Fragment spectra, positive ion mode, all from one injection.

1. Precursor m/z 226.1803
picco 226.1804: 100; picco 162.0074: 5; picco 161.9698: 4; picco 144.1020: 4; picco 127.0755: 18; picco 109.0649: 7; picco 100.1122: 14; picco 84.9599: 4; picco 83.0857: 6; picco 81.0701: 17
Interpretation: Likely formula C13H23NO2 ([M+H]+, ion C13H24NO2+). (p = 0.93). Eluted at 3.4 min.
Assigned peaks: 226.1804 = C13H24NO2+ (precursor) | 144.1020 = C7H14NO2+ (loss of C6H10) | 127.0755 = C7H11O2+ (loss of C6H13N) | 109.0649 = C7H9O+ | 100.1122 = C6H14N+ | 83.0857 = C6H11+ | 81.0701 = C6H9+

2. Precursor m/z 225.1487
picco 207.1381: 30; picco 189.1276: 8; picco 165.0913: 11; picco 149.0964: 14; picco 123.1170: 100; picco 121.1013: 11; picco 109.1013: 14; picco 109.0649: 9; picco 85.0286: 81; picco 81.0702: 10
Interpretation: Composition C13H21O3+; not identified further. (p = 1.00). Eluted at 4.3 min.
Assigned peaks: 207.1381 = C13H19O2+ (loss of H2O) | 189.1276 = C13H17O+ (loss of 2 H2O) | 165.0913 = C10H13O2+ (loss of C3H8O) | 149.0964 = C10H13O+ (loss of C3H8O2) | 123.1170 = C9H15+ | 121.1013 = C9H13+ | 109.1013 = C8H13+ | 109.0649 = C7H9O+ | 85.0286 = C4H5O2+ | 81.0702 = C6H9+

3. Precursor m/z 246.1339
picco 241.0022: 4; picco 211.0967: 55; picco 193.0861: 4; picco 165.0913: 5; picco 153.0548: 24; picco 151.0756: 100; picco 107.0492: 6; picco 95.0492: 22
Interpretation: Likely formula C11H16O5 ([M+NH4]+, ion C11H20NO5+). (p = 0.99). Eluted at 3.3 min.
Candidates for C11H16O5 [M+NH4]+, with the chance of each: 4,7,10-trioxoundecanoic acid, CC(=O)CCC(=O)CCC(=O)CCC(=O)O, p=33% | not listed, p=67%
Assigned peaks: 211.0967 = C11H15O4+ (loss of H2O + NH3) | 165.0913 = C10H13O2+ (loss of CH7NO3) | 153.0548 = C8H9O3+ (loss of C3H11NO2) | 151.0756 = C9H11O2+ (loss of C2H9NO3) | 107.0492 = C7H7O+ | 95.0492 = C6H7O+

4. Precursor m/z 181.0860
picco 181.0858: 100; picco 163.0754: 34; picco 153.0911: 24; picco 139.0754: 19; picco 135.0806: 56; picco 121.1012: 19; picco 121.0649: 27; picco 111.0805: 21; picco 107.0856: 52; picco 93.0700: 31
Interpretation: Composition C10H13O3+; not identified further. (p = 1.00). Eluted at 3.5 min.
Assigned peaks: 181.0858 = C10H13O3+ (precursor) | 163.0754 = C10H11O2+ (loss of H2O) | 153.0911 = C9H13O2+ (loss of CO) | 139.0754 = C8H11O2+ (loss of C2H2O) | 135.0806 = C9H11O+ (loss of CH2O2) | 121.0649 = C8H9O+ (loss of C2H4O2) | 111.0805 = C7H11O+ (loss of C3H2O2) | 107.0856 = C8H11+ (loss of C2H2O3) | 93.0700 = C7H9+ (loss of C3H4O3)

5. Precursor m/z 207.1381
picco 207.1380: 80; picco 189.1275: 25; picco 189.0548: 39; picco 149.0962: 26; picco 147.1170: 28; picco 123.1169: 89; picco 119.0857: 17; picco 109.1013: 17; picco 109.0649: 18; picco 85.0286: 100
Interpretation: Composition C13H19O2+; not identified further. (p = 0.99) May be an in-source fragment of scan 2. Eluted at 4.2 min.
Assigned peaks: 207.1380 = C13H19O2+ (precursor) | 189.1275 = C13H17O+ (loss of H2O) | 149.0962 = C10H13O+ (loss of C3H6O) | 147.1170 = C11H15+ (loss of C2H4O2) | 123.1169 = C9H15+ (loss of C4H4O2) | 119.0857 = C9H11+ (loss of C4H8O2) | 109.1013 = C8H13+ (loss of C5H6O2) | 109.0649 = C7H9O+ (loss of C6H10O) | 85.0286 = C4H5O2+

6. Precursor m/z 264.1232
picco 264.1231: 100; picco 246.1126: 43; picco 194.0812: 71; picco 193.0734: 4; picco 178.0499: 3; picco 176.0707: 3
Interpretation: Likely formula C14H17NO4 ([M+H]+, ion C14H18NO4+). (p = 0.91). Eluted at 4.1 min.
Candidates for C14H17NO4 [M+H]+, with the chance of each: N-(7-acetyl-2,3-dihydro-1,4-benzodioxin-6-yl)butanamide, CCCC(=O)Nc1cc2c(cc1C(C)=O)OCCO2, p=11% | not listed, p=89%
Assigned peaks: 264.1231 = C14H18NO4+ (precursor) | 246.1126 = C14H16NO3+ (loss of H2O) | 194.0812 = C10H12NO3+ (loss of C4H6O) | 178.0499 = C9H8NO3+ (loss of C5H10O) | 176.0707 = C10H10NO2+ (loss of C4H8O2)

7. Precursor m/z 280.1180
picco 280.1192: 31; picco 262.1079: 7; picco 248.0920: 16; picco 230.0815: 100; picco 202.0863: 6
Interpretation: Composition C14H18NO5+; not identified further. (p = 0.98). Eluted at 3.6 min.
Candidates for C14H17NO5 [M+H]+, with the chance of each: COC1NC(=O)c2cc3c(c(O)c21)CC(C(C)(C)O)O3 (in silico), p=8% | C=C1C(O)C2(C(=O)N1OC)C(=CCC)C=CC(=O)C2O, p=6% | not listed, p=86%
Assigned peaks: 280.1192 = C14H18NO5+ (precursor) | 262.1079 = C14H16NO4+ (loss of H2O) | 248.0920 = C13H14NO4+ (loss of CH4O) | 230.0815 = C13H12NO3+ (loss of CH6O2) | 202.0863 = C12H12NO2+ (loss of C2H6O3)

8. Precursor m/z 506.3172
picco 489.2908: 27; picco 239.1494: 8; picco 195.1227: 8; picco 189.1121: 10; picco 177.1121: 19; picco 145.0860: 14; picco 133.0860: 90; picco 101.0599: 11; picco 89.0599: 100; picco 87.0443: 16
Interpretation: Likely formula C21H44O12 ([M+NH4]+, ion C21H48NO12+). (p = 0.99). Eluted at 3.9 min.
Candidates for C21H44O12 [M+NH4]+, with the chance of each: OCCOCCOCCOCCOCCOCC(O)COCCOCCOCCOCCO (in silico), p=6% | OCCOCCOCCOCCOCCOCCOCC(O)COCCOCCOCCO (in silico), p=6% | not listed, p=88%
Assigned peaks: 489.2908 = C21H45O12+ (loss of NH3) | 239.1494 = C10H23O6+ | 195.1227 = C8H19O5+ | 189.1121 = C9H17O4+ | 177.1121 = C8H17O4+ | 145.0860 = C7H13O3+ | 133.0860 = C6H13O3+ | 101.0599 = C5H9O2+ | 89.0599 = C4H9O2+ | 87.0443 = C4H7O2+

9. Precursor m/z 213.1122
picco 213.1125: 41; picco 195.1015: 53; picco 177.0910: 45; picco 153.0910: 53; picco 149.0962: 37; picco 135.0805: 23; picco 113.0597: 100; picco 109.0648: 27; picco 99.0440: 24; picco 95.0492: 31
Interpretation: Composition C11H17O4+; not identified further. (p = 1.00). Eluted at 3.6 min.
Assigned peaks: 213.1125 = C11H17O4+ (precursor) | 195.1015 = C11H15O3+ (loss of H2O) | 177.0910 = C11H13O2+ (loss of 2 H2O) | 153.0910 = C9H13O2+ (loss of C2H4O2) | 149.0962 = C10H13O+ (loss of CH2O2 + H2O) | 135.0805 = C9H11O+ (loss of C2H6O3) | 113.0597 = C6H9O2+ | 109.0648 = C7H9O+ | 99.0440 = C5H7O2+ | 95.0492 = C6H7O+

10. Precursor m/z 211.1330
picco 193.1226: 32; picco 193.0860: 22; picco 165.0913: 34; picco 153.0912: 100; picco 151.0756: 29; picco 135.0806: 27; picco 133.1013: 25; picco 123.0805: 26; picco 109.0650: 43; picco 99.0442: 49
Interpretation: Composition C12H19O3+; not identified further. (p = 1.00). Eluted at 4.1 min.
Assigned peaks: 193.1226 = C12H17O2+ (loss of H2O) | 165.0913 = C10H13O2+ (loss of C2H6O) | 153.0912 = C9H13O2+ (loss of C3H6O) | 151.0756 = C9H11O2+ (loss of C3H8O) | 135.0806 = C9H11O+ (loss of C3H8O2) | 133.1013 = C10H13+ (loss of C2H6O3) | 123.0805 = C8H11O+ (loss of C4H8O2) | 109.0650 = C7H9O+ | 99.0442 = C5H7O2+

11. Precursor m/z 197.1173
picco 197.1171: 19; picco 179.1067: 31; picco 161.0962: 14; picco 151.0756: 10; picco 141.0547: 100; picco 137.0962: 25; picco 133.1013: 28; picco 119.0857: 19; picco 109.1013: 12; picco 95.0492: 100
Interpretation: Composition C11H17O3+; not identified further. (p = 1.00). Eluted at 3.5 min.
Assigned peaks: 197.1171 = C11H17O3+ (precursor) | 179.1067 = C11H15O2+ (loss of H2O) | 161.0962 = C11H13O+ (loss of 2 H2O) | 151.0756 = C9H11O2+ (loss of C2H6O) | 141.0547 = C7H9O3+ (loss of C4H8) | 137.0962 = C9H13O+ (loss of C2H4O2) | 133.1013 = C10H13+ (loss of CH2O2 + H2O) | 119.0857 = C9H11+ (loss of C2H6O3) | 109.1013 = C8H13+ (loss of C3H4O3) | 95.0492 = C6H7O+

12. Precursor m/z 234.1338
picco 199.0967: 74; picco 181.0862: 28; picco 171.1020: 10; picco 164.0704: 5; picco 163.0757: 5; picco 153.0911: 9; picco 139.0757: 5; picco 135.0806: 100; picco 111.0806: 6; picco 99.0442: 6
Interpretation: Composition C10H20NO5+; not identified further. (p = 1.00). Eluted at 3.8 min.
Assigned peaks: 199.0967 = C10H15O4+ (loss of H2O + NH3) | 181.0862 = C10H13O3+ (loss of 2 H2O + NH3) | 171.1020 = C9H15O3+ (loss of CH5NO2) | 164.0704 = C9H10NO2+ (loss of CH10O3) | 163.0757 = C10H11O2+ (loss of H9NO3) | 153.0911 = C9H13O2+ (loss of CH7NO3) | 139.0757 = C8H11O2+ (loss of C2H9NO3) | 135.0806 = C9H11O+ (loss of CH9NO4) | 111.0806 = C7H11O+ | 99.0442 = C5H7O2+

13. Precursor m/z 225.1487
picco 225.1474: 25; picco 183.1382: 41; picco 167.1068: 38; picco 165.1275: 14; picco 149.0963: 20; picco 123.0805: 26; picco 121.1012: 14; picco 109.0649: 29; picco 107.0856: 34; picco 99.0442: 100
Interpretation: Composition C13H21O3+; not identified further. (p = 1.00). Eluted at 3.7 min.
Assigned peaks: 225.1474 = C13H21O3+ (precursor) | 183.1382 = C11H19O2+ (loss of C2H2O) | 167.1068 = C10H15O2+ (loss of C3H6O) | 165.1275 = C11H17O+ (loss of C2H4O2) | 149.0963 = C10H13O+ (loss of C3H8O2) | 123.0805 = C8H11O+ | 121.1012 = C9H13+ | 109.0649 = C7H9O+ | 107.0856 = C8H11+ | 99.0442 = C5H7O2+

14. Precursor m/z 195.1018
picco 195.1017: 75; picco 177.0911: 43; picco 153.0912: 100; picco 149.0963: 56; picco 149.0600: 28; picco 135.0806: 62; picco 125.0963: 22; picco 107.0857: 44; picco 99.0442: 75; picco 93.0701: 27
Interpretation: Composition C11H15O3+; not identified further. (p = 1.00). Eluted at 4.0 min.
Assigned peaks: 195.1017 = C11H15O3+ (precursor) | 177.0911 = C11H13O2+ (loss of H2O) | 153.0912 = C9H13O2+ (loss of C2H2O) | 149.0963 = C10H13O+ (loss of CH2O2) | 149.0600 = C9H9O2+ (loss of C2H6O) | 135.0806 = C9H11O+ (loss of C2H4O2) | 125.0963 = C8H13O+ (loss of C3H2O2) | 107.0857 = C8H11+ (loss of C3H4O3) | 99.0442 = C5H7O2+ (loss of C6H8O) | 93.0701 = C7H9+

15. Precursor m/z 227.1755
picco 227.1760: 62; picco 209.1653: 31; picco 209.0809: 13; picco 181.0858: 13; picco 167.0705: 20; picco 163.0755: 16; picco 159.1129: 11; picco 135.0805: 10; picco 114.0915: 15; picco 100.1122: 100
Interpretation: Tentative composition C12H23N2O2+. (p = 0.83). Eluted at 3.4 min.
Assigned peaks: 227.1760 = C12H23N2O2+ (precursor) | 209.1653 = C12H21N2O+ (loss of H2O) | 159.1129 = C7H15N2O2+ (loss of C5H8) | 135.0805 = C9H11O+ (loss of C3H12N2O) | 114.0915 = C6H12NO+ | 100.1122 = C6H14N+

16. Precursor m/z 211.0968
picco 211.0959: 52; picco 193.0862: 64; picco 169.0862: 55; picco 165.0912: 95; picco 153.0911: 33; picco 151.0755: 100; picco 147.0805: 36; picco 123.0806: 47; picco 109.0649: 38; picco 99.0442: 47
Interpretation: Likely formula C11H14O4 ([M+H]+, ion C11H15O4+). (p = 0.91). Eluted at 3.7 min.
Assigned peaks: 211.0959 = C11H15O4+ (precursor) | 193.0862 = C11H13O3+ (loss of H2O) | 169.0862 = C9H13O3+ (loss of C2H2O) | 165.0912 = C10H13O2+ (loss of CH2O2) | 153.0911 = C9H13O2+ (loss of C2H2O2) | 151.0755 = C9H11O2+ (loss of C2H4O2) | 147.0805 = C10H11O+ (loss of CH2O2 + H2O) | 123.0806 = C8H11O+ (loss of C3H4O3) | 109.0649 = C7H9O+ | 99.0442 = C5H7O2+

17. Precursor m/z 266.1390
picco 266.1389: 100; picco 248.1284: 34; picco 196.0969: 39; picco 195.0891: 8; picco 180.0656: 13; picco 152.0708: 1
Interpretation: Composition C14H20NO4+; not identified further. (p = 0.99). Eluted at 4.0 min.
Assigned peaks: 266.1389 = C14H20NO4+ (precursor) | 248.1284 = C14H18NO3+ (loss of H2O) | 196.0969 = C10H14NO3+ (loss of C4H6O) | 195.0891 = C10H13NO3+• | 180.0656 = C9H10NO3+ (loss of C5H10O)

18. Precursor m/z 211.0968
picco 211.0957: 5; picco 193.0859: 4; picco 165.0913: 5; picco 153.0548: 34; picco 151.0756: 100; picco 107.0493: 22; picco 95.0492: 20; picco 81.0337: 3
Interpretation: Composition C11H15O4+; not identified further. (p = 1.00). Eluted at 3.3 min.
Assigned peaks: 211.0957 = C11H15O4+ (precursor) | 165.0913 = C10H13O2+ (loss of CH2O2) | 153.0548 = C8H9O3+ (loss of C3H6O) | 151.0756 = C9H11O2+ (loss of C2H4O2) | 107.0493 = C7H7O+ | 95.0492 = C6H7O+

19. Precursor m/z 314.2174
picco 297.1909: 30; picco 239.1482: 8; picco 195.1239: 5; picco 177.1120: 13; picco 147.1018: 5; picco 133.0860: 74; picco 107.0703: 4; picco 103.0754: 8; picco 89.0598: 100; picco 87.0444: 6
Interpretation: Likely formula C13H28O7 ([M+NH4]+, ion C13H32NO7+). (p = 0.97). Eluted at 3.5 min.
Assigned peaks: 297.1909 = C13H29O7+ (loss of NH3) | 195.1239 = C8H19O5+ | 147.1018 = C7H15O3+ | 133.0860 = C6H13O3+ | 103.0754 = C5H11O2+ | 89.0598 = C4H9O2+ | 87.0444 = C4H7O2+

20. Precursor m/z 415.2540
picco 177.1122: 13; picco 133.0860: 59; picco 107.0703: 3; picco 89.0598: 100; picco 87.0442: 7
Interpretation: C18H38O10, [M+H]+: Nonaethylene glycol or an isomer (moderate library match). OCCOCCOCCOCCOCCOCCOCCOCCOCCO. Eluted at 3.9 min.
Assigned peaks: 177.1122 = C8H17O4+ | 133.0860 = C6H13O3+ | 107.0703 = C4H11O3+ | 89.0598 = C4H9O2+ | 87.0442 = C4H7O2+

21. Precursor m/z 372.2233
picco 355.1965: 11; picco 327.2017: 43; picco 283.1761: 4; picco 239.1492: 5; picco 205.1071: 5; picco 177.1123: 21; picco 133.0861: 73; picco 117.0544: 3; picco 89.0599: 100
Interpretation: Likely formula C15H30O9 ([M+NH4]+, ion C15H34NO9+). Class: Carboxylic acids and derivatives. (p = 0.96). Eluted at 4.0 min.
Candidates for C15H30O9 [M+NH4]+, with the chance of each: O=C(O)CCOCCOCCOCCOCCOCCOCCO, p=43% | COC(=O)COCCOCCOCCOCCOCCOCCO, p=9% | not listed, p=48%
Assigned peaks: 355.1965 = C15H31O9+ (loss of NH3) | 327.2017 = C14H31O8+ (loss of CH3NO) | 283.1761 = C12H27O7+ (loss of C3H7NO2) | 239.1492 = C10H23O6+ | 177.1123 = C8H17O4+ | 133.0861 = C6H13O3+ | 89.0599 = C4H9O2+

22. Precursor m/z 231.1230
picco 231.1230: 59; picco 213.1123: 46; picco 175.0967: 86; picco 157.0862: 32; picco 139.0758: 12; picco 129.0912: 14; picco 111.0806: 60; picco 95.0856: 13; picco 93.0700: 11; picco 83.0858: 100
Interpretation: Composition C11H19O5+; not identified further. (p = 0.99). Eluted at 4.2 min.
Candidates for C11H18O5 [M+H]+, with the chance of each: 8-(oxiran-2-ylmethoxy)-8-oxooctanoic acid, O=C(O)CCCCCCC(=O)OCC1CO1, p=24% | O=C1CCCCCCC(=O)OC(CO)CO1 (in silico), p=3% | not listed, p=73%
Assigned peaks: 231.1230 = C11H19O5+ (precursor) | 213.1123 = C11H17O4+ (loss of H2O) | 175.0967 = C8H15O4+ (loss of C3H4O) | 157.0862 = C8H13O3+ (loss of C3H6O2) | 139.0758 = C8H11O2+ (loss of C3H8O3) | 129.0912 = C7H13O2+ | 111.0806 = C7H11O+ | 95.0856 = C7H11+ | 93.0700 = C7H9+ | 83.0858 = C6H11+

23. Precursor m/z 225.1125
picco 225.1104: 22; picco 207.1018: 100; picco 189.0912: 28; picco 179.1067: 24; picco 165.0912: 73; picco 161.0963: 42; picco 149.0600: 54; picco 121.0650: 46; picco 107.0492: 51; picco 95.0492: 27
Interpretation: Composition C12H17O4+; not identified further. (p = 0.99). Eluted at 4.0 min.
Assigned peaks: 225.1104 = C12H17O4+ (precursor) | 207.1018 = C12H15O3+ (loss of H2O) | 189.0912 = C12H13O2+ (loss of 2 H2O) | 179.1067 = C11H15O2+ (loss of CH2O2) | 165.0912 = C10H13O2+ (loss of C2H4O2) | 161.0963 = C11H13O+ (loss of CH2O2 + H2O) | 149.0600 = C9H9O2+ (loss of C3H8O2) | 121.0650 = C8H9O+ | 107.0492 = C7H7O+ | 95.0492 = C6H7O+

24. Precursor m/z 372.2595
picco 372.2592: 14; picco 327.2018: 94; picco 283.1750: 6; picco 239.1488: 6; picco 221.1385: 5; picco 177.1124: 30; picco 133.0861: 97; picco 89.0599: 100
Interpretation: Likely formula C16H34O8 ([M+NH4]+, ion C16H38NO8+). (p = 0.96). Eluted at 3.3 min.
Candidates for C16H34O8 [M+NH4]+, with the chance of each: CCOCCOCCOCCOCCOCCOCCOCCO, p=20% | not listed, p=80%
Assigned peaks: 372.2592 = C16H38NO8+ (precursor) | 327.2018 = C14H31O8+ (loss of C2H7N) | 283.1750 = C12H27O7+ (loss of C4H11NO) | 239.1488 = C10H23O6+ | 177.1124 = C8H17O4+ | 133.0861 = C6H13O3+ | 89.0599 = C4H9O2+

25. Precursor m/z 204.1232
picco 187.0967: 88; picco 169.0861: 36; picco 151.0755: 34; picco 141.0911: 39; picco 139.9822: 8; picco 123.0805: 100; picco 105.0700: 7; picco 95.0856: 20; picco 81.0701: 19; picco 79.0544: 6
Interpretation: Composition C9H18NO4+; not identified further. (p = 1.00). Eluted at 4.0 min.
Assigned peaks: 187.0967 = C9H15O4+ (loss of NH3) | 169.0861 = C9H13O3+ (loss of H2O + NH3) | 151.0755 = C9H11O2+ (loss of 2 H2O + NH3) | 141.0911 = C8H13O2+ (loss of CH5NO2) | 123.0805 = C8H11O+ (loss of CH7NO3) | 105.0700 = C8H9+ (loss of CH9NO4) | 95.0856 = C7H11+ | 81.0701 = C6H9+ | 79.0544 = C6H7+

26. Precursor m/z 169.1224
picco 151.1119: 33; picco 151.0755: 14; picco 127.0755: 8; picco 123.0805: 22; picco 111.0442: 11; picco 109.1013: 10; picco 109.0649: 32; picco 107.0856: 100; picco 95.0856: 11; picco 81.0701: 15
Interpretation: Composition C10H17O2+; not identified further. (p = 1.00). Eluted at 3.5 min.
Assigned peaks: 151.1119 = C10H15O+ (loss of H2O) | 127.0755 = C7H11O2+ (loss of C3H6) | 123.0805 = C8H11O+ (loss of C2H6O) | 111.0442 = C6H7O2+ (loss of C4H10) | 109.1013 = C8H13+ (loss of C2H4O2) | 109.0649 = C7H9O+ (loss of C3H8O) | 107.0856 = C8H11+ (loss of C2H6O2) | 95.0856 = C7H11+ (loss of C3H6O2) | 81.0701 = C6H9+ (loss of C4H8O2)

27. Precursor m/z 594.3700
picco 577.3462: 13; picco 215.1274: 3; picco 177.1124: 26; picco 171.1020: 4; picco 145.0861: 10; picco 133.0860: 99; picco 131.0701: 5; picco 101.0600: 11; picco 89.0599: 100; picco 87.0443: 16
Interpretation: Likely formula C25H52O14 ([M+NH4]+, ion C25H56NO14+). (p = 0.97). Eluted at 4.2 min.
Candidates for C25H52O14 [M+NH4]+, with the chance of each: OCCOCCOCCOCCOCCOCCOCC(O)COCCOCCOCCOCCOCCO (in silico), p=7% | OCCOCCOCCOCCOCCOCCOCCOCCOCCOCCOCCOCC(O)CO (in silico), p=5% | COC(O)COCCOCCOCCOCCOCCOCCOCCOCCOCCOCCOCCO, p=4% | OCCOCCOCCOCCOCCOCCOCCOCC(O)COCCOCCOCCOCCO (in silico), p=3% | not listed, p=81%
Assigned peaks: 177.1124 = C8H17O4+ | 145.0861 = C7H13O3+ | 133.0860 = C6H13O3+ | 131.0701 = C6H11O3+ | 101.0600 = C5H9O2+ | 89.0599 = C4H9O2+ | 87.0443 = C4H7O2+

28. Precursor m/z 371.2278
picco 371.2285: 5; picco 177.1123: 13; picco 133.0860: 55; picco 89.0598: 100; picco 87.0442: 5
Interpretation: Composition C16H35O9+; not identified further. (p = 0.99). Eluted at 3.6 min.
Assigned peaks: 371.2285 = C16H35O9+ (precursor) | 177.1123 = C8H17O4+ | 133.0860 = C6H13O3+ | 89.0598 = C4H9O2+ | 87.0442 = C4H7O2+

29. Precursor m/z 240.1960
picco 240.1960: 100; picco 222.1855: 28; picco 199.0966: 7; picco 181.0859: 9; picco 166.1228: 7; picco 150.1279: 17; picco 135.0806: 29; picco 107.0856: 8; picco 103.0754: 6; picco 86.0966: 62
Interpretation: Composition C14H26NO2+; not identified further. (p = 1.00). Eluted at 3.8 min.
Assigned peaks: 240.1960 = C14H26NO2+ (precursor) | 222.1855 = C14H24NO+ (loss of H2O) | 166.1228 = C10H16NO+ (loss of C4H10O) | 150.1279 = C10H16N+ (loss of C4H10O2) | 107.0856 = C8H11+ | 103.0754 = C5H11O2+ | 86.0966 = C5H12N+

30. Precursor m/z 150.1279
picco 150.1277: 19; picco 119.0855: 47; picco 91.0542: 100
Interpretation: Composition C10H16N+; not identified further. (p = 1.00). Eluted at 3.3 min.
Assigned peaks: 150.1277 = C10H16N+ (precursor) | 119.0855 = C9H11+ (loss of CH5N) | 91.0542 = C7H7+ (loss of C3H9N)

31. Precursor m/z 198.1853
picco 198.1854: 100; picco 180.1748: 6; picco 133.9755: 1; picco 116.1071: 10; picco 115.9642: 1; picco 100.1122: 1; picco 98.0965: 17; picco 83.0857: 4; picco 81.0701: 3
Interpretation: Likely formula C12H23NO ([M+H]+, ion C12H24NO+). (p = 0.99). Eluted at 3.8 min.
Candidates for C12H23NO [M+H]+, with the chance of each: 2-(cyclohexylamino)cyclohexan-1-ol, OC1CCCCC1NC1CCCCC1, p=45% | not listed, p=55%
Assigned peaks: 198.1854 = C12H24NO+ (precursor) | 180.1748 = C12H22N+ (loss of H2O) | 116.1071 = C6H14NO+ (loss of C6H10) | 98.0965 = C6H12N+ | 83.0857 = C6H11+ | 81.0701 = C6H9+

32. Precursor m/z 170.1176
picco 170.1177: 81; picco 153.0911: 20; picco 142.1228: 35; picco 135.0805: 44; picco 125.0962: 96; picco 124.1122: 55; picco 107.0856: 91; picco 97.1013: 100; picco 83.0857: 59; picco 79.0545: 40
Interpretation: Composition C9H16NO2+; not identified further. (p = 1.00). Eluted at 4.1 min.
Assigned peaks: 170.1177 = C9H16NO2+ (precursor) | 153.0911 = C9H13O2+ (loss of NH3) | 142.1228 = C8H16NO+ (loss of CO) | 135.0805 = C9H11O+ (loss of H2O + NH3) | 125.0962 = C8H13O+ (loss of CH3NO) | 124.1122 = C8H14N+ (loss of CH2O2) | 107.0856 = C8H11+ (loss of CH5NO2) | 97.1013 = C7H13+ (loss of C2H3NO2) | 83.0857 = C6H11+ (loss of C3H5NO2) | 79.0545 = C6H7+ (loss of C3H9NO2)

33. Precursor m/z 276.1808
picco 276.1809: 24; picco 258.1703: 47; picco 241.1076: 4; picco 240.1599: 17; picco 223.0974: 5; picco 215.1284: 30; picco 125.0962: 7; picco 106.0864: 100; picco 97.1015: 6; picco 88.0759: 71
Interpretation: Likely formula C13H25NO5 ([M+H]+, ion C13H26NO5+). (p = 0.98). Eluted at 4.2 min.
Candidates for C13H25NO5 [M+H]+, with the chance of each: O=C(O)CCCCCCCC(=O)OCCNCCO (in silico), p=19% | O=C(O)CCCCCCCC(=O)N(CCO)CCO (in silico), p=5% | not listed, p=76%
Assigned peaks: 276.1809 = C13H26NO5+ (precursor) | 258.1703 = C13H24NO4+ (loss of H2O) | 240.1599 = C13H22NO3+ (loss of 2 H2O) | 215.1284 = C11H19O4+ (loss of C2H7NO) | 125.0962 = C8H13O+ | 106.0864 = C4H12NO2+ | 97.1015 = C7H13+ | 88.0759 = C4H10NO+

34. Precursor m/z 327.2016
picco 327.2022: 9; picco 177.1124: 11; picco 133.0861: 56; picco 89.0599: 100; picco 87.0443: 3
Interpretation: Composition C14H31O8+; not identified further. (p = 1.00). Eluted at 3.3 min.
Assigned peaks: 327.2022 = C14H31O8+ (precursor) | 177.1124 = C8H17O4+ | 133.0861 = C6H13O3+ | 89.0599 = C4H9O2+

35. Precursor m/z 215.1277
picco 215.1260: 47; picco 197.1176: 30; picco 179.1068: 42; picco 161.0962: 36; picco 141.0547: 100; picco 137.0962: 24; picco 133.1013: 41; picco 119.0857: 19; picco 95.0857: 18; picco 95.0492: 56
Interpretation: Likely formula C11H18O4 ([M+H]+, ion C11H19O4+). (p = 0.97). Eluted at 3.5 min.
Assigned peaks: 215.1260 = C11H19O4+ (precursor) | 197.1176 = C11H17O3+ (loss of H2O) | 179.1068 = C11H15O2+ (loss of 2 H2O) | 161.0962 = C11H13O+ (loss of 3 H2O) | 141.0547 = C7H9O3+ (loss of C4H10O) | 137.0962 = C9H13O+ (loss of C2H6O3) | 133.1013 = C10H13+ (loss of CH6O4) | 119.0857 = C9H11+ (loss of C2H8O4) | 95.0857 = C7H11+ | 95.0492 = C6H7O+

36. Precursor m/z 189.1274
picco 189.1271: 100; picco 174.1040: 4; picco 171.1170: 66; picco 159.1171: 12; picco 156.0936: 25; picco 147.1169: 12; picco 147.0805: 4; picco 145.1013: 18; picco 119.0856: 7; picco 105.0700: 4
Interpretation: Composition C13H17O+; not identified further. (p = 1.00). Eluted at 4.2 min.
Assigned peaks: 189.1271 = C13H17O+ (precursor) | 171.1170 = C13H15+ (loss of H2O) | 159.1171 = C12H15+ (loss of CH2O) | 156.0936 = C12H12+• | 147.1169 = C11H15+ (loss of C2H2O) | 147.0805 = C10H11O+ (loss of C3H6) | 145.1013 = C11H13+ (loss of C2H4O) | 119.0856 = C9H11+ (loss of C4H6O) | 105.0700 = C8H9+ (loss of C5H8O)

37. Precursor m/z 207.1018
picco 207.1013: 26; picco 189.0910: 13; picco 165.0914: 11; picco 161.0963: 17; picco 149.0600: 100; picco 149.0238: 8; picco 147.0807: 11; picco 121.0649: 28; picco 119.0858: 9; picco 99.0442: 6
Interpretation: Composition C12H15O3+; not identified further. (p = 0.99). Eluted at 3.9 min.
Assigned peaks: 207.1013 = C12H15O3+ (precursor) | 189.0910 = C12H13O2+ (loss of H2O) | 165.0914 = C10H13O2+ (loss of C2H2O) | 161.0963 = C11H13O+ (loss of CH2O2) | 149.0600 = C9H9O2+ (loss of C3H6O) | 149.0238 = C8H5O3+ (loss of C4H10) | 147.0807 = C10H11O+ (loss of C2H4O2) | 121.0649 = C8H9O+ (loss of C4H6O2) | 119.0858 = C9H11+ (loss of C3H4O3) | 99.0442 = C5H7O2+

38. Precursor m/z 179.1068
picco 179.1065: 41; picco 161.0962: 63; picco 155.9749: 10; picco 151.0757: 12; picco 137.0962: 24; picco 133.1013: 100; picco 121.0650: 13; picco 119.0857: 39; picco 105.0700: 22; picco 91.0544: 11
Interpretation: Composition C11H15O2+; not identified further. (p = 1.00) May be an in-source fragment of scan 35. Eluted at 3.5 min.
Assigned peaks: 179.1065 = C11H15O2+ (precursor) | 161.0962 = C11H13O+ (loss of H2O) | 151.0757 = C9H11O2+ (loss of C2H4) | 137.0962 = C9H13O+ (loss of C2H2O) | 133.1013 = C10H13+ (loss of CH2O2) | 121.0650 = C8H9O+ (loss of C3H6O) | 119.0857 = C9H11+ (loss of C2H4O2) | 105.0700 = C8H9+ (loss of C3H6O2) | 91.0544 = C7H7+ (loss of C4H8O2)

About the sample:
Source given for the study: environmental samples
MS platform: Q Exactive
Material: aerosol filter extract
Project: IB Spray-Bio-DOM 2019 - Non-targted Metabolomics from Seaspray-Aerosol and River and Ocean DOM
